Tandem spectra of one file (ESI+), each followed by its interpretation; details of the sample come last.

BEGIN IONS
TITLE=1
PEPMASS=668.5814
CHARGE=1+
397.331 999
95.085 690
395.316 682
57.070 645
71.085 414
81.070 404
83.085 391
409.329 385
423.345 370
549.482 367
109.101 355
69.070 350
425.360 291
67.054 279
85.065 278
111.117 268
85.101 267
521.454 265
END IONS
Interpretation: The ion is C40H78NO6+. Likely class: Glycerolipids. Confidence 0.94. Retention time: 22.0 min. Collision energy 30.
Fragment ions: 57.070 C4H9+ | 67.054 C5H7+ | 69.070 C5H9+ | 71.085 C5H11+ | 81.070 C6H9+ | 83.085 C6H11+ | 85.065 C5H9O+ | 85.101 C6H13+ | 95.085 C7H11+ | 109.101 C8H13+ | 111.117 C8H15+ | 395.316 C24H43O4+ | 397.331 C24H45O4+ | 409.329 C25H45O4+ | 521.454 C33H61O4+

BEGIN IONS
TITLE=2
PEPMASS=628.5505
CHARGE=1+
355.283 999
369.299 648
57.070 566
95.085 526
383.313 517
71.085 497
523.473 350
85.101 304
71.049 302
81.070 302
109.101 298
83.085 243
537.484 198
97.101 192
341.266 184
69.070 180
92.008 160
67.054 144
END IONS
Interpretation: The ion is C37H74NO6+. Confidence 1.00. Retention time: 21.9 min. Collision energy 30.
Fragment ions: 57.070 C4H9+ | 67.054 C5H7+ | 69.070 C5H9+ | 71.049 C4H7O+ | 71.085 C5H11+ | 81.070 C6H9+ | 83.085 C6H11+ | 85.101 C6H13+ | 95.085 C7H11+ | 97.101 C7H13+ | 109.101 C8H13+ | 355.283 C21H39O4+ | 369.299 C22H41O4+ | 523.473 C36H61NO+•

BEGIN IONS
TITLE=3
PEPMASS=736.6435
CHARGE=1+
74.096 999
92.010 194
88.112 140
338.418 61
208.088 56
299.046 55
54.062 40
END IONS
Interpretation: Tentative composition C45H86NO6+. Confidence 0.67. Retention time: 21.8 min. Collision energy 30.
Fragment ions: 74.096 C4H12N+ | 88.112 C5H14N+

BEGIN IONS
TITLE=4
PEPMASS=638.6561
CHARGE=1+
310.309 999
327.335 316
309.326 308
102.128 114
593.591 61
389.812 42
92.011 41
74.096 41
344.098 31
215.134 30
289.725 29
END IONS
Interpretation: Unknown. Retention time: 22.1 min. Collision energy 30.

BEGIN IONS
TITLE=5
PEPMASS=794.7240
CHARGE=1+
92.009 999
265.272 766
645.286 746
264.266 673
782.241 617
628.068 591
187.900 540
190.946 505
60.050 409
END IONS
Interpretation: Unassigned. Retention time: 21.7 min. Collision energy 30.

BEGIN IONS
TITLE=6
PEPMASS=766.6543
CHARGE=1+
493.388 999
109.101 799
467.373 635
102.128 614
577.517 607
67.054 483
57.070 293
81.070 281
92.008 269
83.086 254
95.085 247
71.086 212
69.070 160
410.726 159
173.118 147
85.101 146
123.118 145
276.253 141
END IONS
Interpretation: The ion is C46H88NO7+. Likely class: Glycerolipids. Confidence 0.96. Retention time: 22.0 min. Collision energy 30.
Fragment ions: 57.070 C4H9+ | 67.054 C5H7+ | 69.070 C5H9+ | 71.086 C5H11+ | 81.070 C6H9+ | 83.086 C6H11+ | 85.101 C6H13+ | 95.085 C7H11+ | 109.101 C8H13+ | 173.118 C9H17O3+ | 276.253 C15H34NO3+ | 467.373 C28H51O5+ | 493.388 C30H53O5+ | 577.517 C37H69O4+

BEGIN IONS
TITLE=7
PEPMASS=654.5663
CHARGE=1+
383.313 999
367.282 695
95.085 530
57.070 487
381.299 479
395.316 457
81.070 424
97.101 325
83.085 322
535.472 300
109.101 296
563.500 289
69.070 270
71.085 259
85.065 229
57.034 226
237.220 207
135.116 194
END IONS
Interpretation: triacylglycerol; TG 36:1; C39H72O6; [M+NH4]+. Retention time: 21.9 min. Collision energy 30.
Fragment ions: 57.034 C3H5O+ | 57.070 C4H9+ | 69.070 C5H9+ | 71.085 C5H11+ | 81.070 C6H9+ | 83.085 C6H11+ | 85.065 C5H9O+ | 95.085 C7H11+ | 97.101 C7H13+ | 109.101 C8H13+ | 135.116 C10H15+ | 237.220 C16H29O+ | 367.282 C22H39O4+ | 381.299 C23H41O4+ | 535.472 C34H63O4+ | 563.500 C36H67O4+ loss of C3H9NO2

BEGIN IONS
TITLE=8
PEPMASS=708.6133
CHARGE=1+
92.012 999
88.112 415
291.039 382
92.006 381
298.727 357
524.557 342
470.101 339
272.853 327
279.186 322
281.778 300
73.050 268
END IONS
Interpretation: Unassigned. Retention time: 21.9 min. Collision energy 30.

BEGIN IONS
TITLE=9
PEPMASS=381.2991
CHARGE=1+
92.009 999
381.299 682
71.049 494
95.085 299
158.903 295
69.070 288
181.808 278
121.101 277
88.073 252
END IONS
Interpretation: The ion is C23H41O4+. Possibly formed in the source. Confidence 0.96. Retention time: 22.0 min. Collision energy 30.
Fragment ions: 69.070 C5H9+ | 71.049 C4H7O+ | 95.085 C7H11+ | 121.101 C9H13+ | 381.299 precursor

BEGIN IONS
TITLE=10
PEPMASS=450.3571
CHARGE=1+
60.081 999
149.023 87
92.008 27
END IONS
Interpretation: The ion is C27H48NO4+. Confidence 0.97. Retention time: 22.0 min. Collision energy 30.
Fragment ions: 60.081 C3H10N+ | 149.023 C8H5O3+

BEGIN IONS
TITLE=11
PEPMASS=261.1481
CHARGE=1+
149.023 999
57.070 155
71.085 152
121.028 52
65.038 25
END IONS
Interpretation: The ion is C16H21O3+. Likely class: Benzene and substituted derivatives. Confidence 1.00. Retention time: 22.0 min. Collision energy 30.
Fragment ions: 57.070 C4H9+ | 71.085 C5H11+ | 121.028 C7H5O2+ | 149.023 C8H5O3+

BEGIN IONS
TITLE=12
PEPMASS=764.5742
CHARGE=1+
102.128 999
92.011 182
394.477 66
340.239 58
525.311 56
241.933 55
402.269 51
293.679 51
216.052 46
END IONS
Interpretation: Unassigned. Retention time: 21.6 min. Collision energy 30.

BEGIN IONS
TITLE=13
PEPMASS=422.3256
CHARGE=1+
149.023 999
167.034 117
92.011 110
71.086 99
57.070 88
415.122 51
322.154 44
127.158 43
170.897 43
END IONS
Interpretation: Ion C25H44NO4+, likely [M+NH4]+ of C25H40O4; structure open. Likely class: Benzene and substituted derivatives. Confidence 0.93. Retention time: 21.6 min. Collision energy 30.
Fragment ions: 57.070 C4H9+ | 71.086 C5H11+ | 149.023 C8H5O3+ | 167.034 C8H7O4+

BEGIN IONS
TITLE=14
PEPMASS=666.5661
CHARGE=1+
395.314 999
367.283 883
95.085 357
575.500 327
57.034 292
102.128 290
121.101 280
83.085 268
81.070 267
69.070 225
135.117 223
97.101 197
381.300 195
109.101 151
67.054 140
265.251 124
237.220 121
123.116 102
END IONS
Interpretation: The ion is C40H76NO6+. Confidence 0.98. Retention time: 21.7 min. Collision energy 30.
Fragment ions: 57.034 C3H5O+ | 67.054 C5H7+ | 69.070 C5H9+ | 81.070 C6H9+ | 83.085 C6H11+ | 95.085 C7H11+ | 97.101 C7H13+ | 109.101 C8H13+ | 121.101 C9H13+ | 123.116 C9H15+ | 135.117 C10H15+ | 265.251 C18H33O+ | 367.283 C22H39O4+ | 395.314 C24H43O4+

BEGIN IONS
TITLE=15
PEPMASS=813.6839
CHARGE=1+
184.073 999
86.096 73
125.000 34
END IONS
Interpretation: Lipid: SM 42:2;O2 (C47H93N2O6P, [M+H]+). Retention time: 21.8 min. Collision energy 30.
Fragment ions: 86.096 C5H12N+ | 184.073 C5H15NO4P+

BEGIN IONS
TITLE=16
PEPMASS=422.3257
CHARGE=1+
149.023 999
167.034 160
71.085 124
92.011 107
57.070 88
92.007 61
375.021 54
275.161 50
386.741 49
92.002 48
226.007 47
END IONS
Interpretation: Ion C25H44NO4+, likely [M+NH4]+ of C25H40O4; structure open. Likely class: Benzene and substituted derivatives. Confidence 0.92. Retention time: 22.0 min. Collision energy 30.
Fragment ions: 57.070 C4H9+ | 71.085 C5H11+ | 149.023 C8H5O3+ | 167.034 C8H7O4+

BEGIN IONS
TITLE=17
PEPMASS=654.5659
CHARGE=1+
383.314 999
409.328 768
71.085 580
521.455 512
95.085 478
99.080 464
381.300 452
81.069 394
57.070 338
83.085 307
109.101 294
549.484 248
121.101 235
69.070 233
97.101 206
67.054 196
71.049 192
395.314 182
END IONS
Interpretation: Level 3: TG 36:1 | C39H72O6 | [M+NH4]+. Sum composition; the individual chains are not resolved. Retention time: 21.8 min. Collision energy 30.
Fragment ions: 57.070 C4H9+ | 67.054 C5H7+ | 69.070 C5H9+ | 71.049 C4H7O+ | 71.085 C5H11+ | 81.069 C6H9+ | 83.085 C6H11+ | 95.085 C7H11+ | 97.101 C7H13+ | 99.080 C6H11O+ | 109.101 C8H13+ | 121.101 C9H13+ | 381.300 C23H41O4+ | 383.314 C23H43O4+ | 395.314 C24H43O4+ | 521.455 C33H61O4+

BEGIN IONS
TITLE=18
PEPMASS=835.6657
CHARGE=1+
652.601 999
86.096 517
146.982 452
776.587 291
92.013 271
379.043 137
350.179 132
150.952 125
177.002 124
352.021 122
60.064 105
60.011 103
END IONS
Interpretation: Lipid SM 42:2;O2 (C47H93N2O6P, [M+Na]+); chains and positions are not fixed. Confidence 0.91. Retention time: 21.7 min. Collision energy 30.
Fragment ions: 86.096 C5H12N+ | 146.982 C2H5NaO4P+ | 177.002 C2H7N2NaO4P+ | 652.601 C44H78NO2+

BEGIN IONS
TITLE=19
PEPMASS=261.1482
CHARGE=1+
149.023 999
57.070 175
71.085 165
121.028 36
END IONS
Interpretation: The ion is C16H21O3+. Likely class: Benzene and substituted derivatives. Confidence 1.00. Retention time: 21.6 min. Collision energy 30.
Fragment ions: 57.070 C4H9+ | 71.085 C5H11+ | 149.023 C8H5O3+

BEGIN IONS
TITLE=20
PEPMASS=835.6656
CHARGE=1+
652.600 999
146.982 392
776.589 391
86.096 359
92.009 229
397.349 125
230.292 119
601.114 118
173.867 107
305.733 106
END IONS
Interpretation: Lipid SM 42:2;O2 (C47H93N2O6P, [M+Na]+); chains and positions are not fixed. Confidence 0.93. Retention time: 21.6 min. Collision energy 30.
Fragment ions: 86.096 C5H12N+ | 146.982 C2H5NaO4P+ | 776.589 C44H84NNaO6P+ loss of C3H9N

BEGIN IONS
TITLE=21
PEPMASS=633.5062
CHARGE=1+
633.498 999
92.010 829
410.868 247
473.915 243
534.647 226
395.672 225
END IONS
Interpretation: Unknown. Retention time: 21.9 min. Collision energy 30.

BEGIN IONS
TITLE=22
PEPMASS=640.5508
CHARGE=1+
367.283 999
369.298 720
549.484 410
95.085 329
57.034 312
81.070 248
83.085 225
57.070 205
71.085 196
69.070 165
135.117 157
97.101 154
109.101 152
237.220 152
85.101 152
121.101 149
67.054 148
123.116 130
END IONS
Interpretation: Tentative composition C38H74NO6+. Retention time: 21.7 min. Collision energy 30.
Fragment ions: 57.034 C3H5O+ | 57.070 C4H9+ | 67.054 C5H7+ | 69.070 C5H9+ | 71.085 C5H11+ | 81.070 C6H9+ | 83.085 C6H11+ | 85.101 C6H13+ | 95.085 C7H11+ | 97.101 C7H13+ | 109.101 C8H13+ | 121.101 C9H13+ | 123.116 C9H15+ | 135.117 C10H15+ | 237.220 C16H29O+ | 367.283 C22H39O4+

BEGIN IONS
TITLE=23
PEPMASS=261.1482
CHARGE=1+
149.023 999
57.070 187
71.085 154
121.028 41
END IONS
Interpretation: The ion is C16H21O3+. Likely class: Benzene and substituted derivatives. Confidence 1.00. Retention time: 21.9 min. Collision energy 30.
Fragment ions: 57.070 C4H9+ | 71.085 C5H11+ | 121.028 C7H5O2+ | 149.023 C8H5O3+

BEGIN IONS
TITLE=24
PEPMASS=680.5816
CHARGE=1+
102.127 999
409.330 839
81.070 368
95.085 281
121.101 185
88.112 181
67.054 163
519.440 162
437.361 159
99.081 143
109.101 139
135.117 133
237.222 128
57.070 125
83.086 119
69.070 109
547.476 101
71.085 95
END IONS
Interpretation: The ion is C41H78NO6+. Likely class: Glycerolipids. Confidence 1.00. Retention time: 21.7 min. Collision energy 30.
Fragment ions: 57.070 C4H9+ | 67.054 C5H7+ | 69.070 C5H9+ | 71.085 C5H11+ | 81.070 C6H9+ | 83.086 C6H11+ | 95.085 C7H11+ | 99.081 C6H11O+ | 109.101 C8H13+ | 121.101 C9H13+ | 135.117 C10H15+ | 237.222 C16H29O+ | 409.330 C25H45O4+ | 437.361 C27H49O4+ | 519.440 C33H59O4+

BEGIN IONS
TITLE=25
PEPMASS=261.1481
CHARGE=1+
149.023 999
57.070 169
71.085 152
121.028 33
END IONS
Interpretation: The ion is C16H21O3+. Likely class: Benzene and substituted derivatives. Confidence 1.00. Retention time: 21.7 min. Collision energy 30.
Fragment ions: 57.070 C4H9+ | 71.085 C5H11+ | 149.023 C8H5O3+

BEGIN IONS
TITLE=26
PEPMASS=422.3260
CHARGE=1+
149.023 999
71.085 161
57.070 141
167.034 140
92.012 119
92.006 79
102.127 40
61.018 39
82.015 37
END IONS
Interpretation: Ion C25H44NO4+, likely [M+NH4]+ of C25H40O4; structure open. Likely class: Benzene and substituted derivatives. Confidence 0.93. Retention time: 21.8 min. Collision energy 30.
Fragment ions: 57.070 C4H9+ | 71.085 C5H11+ | 149.023 C8H5O3+ | 167.034 C8H7O4+

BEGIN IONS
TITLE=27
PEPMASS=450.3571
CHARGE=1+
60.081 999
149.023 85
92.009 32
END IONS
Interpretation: The ion is C27H48NO4+. Confidence 0.97. Retention time: 21.7 min. Collision energy 30.
Fragment ions: 60.081 C3H10N+ | 149.023 C8H5O3+

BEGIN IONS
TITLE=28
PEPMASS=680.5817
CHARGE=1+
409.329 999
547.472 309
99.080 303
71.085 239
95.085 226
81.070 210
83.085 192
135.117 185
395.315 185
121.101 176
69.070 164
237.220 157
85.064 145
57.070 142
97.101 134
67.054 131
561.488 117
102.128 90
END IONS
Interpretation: Level 3: TG 38:2 | C41H74O6 | [M+NH4]+. Retention time: 21.8 min. Collision energy 30.
Fragment ions: 57.070 C4H9+ | 67.054 C5H7+ | 69.070 C5H9+ | 71.085 C5H11+ | 81.070 C6H9+ | 83.085 C6H11+ | 85.064 C5H9O+ | 95.085 C7H11+ | 97.101 C7H13+ | 99.080 C6H11O+ | 102.128 C6H16N+ | 121.101 C9H13+ | 135.117 C10H15+ | 237.220 C16H29O+ | 395.315 C24H43O4+ | 547.472 C35H63O4+ | 561.488 C36H65O4+

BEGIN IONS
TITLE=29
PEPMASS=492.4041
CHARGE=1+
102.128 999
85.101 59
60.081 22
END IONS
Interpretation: Tentative composition C30H54NO4+. Confidence 0.81. Retention time: 22.0 min. Collision energy 30.
Fragment ions: 85.101 C6H13+

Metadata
Source: Mus musculus
MS platform: Thermo Q Exactive Orbitrap
Material: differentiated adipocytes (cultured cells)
Dose: 100 uM
Treatment: branched-chain fatty acid mix (iso-FA 16:0, iso-FA 17:0, anteiso-FA 17:0)
Genotype: wild type
Time: 96 h
Strain: 3T3-L1
Data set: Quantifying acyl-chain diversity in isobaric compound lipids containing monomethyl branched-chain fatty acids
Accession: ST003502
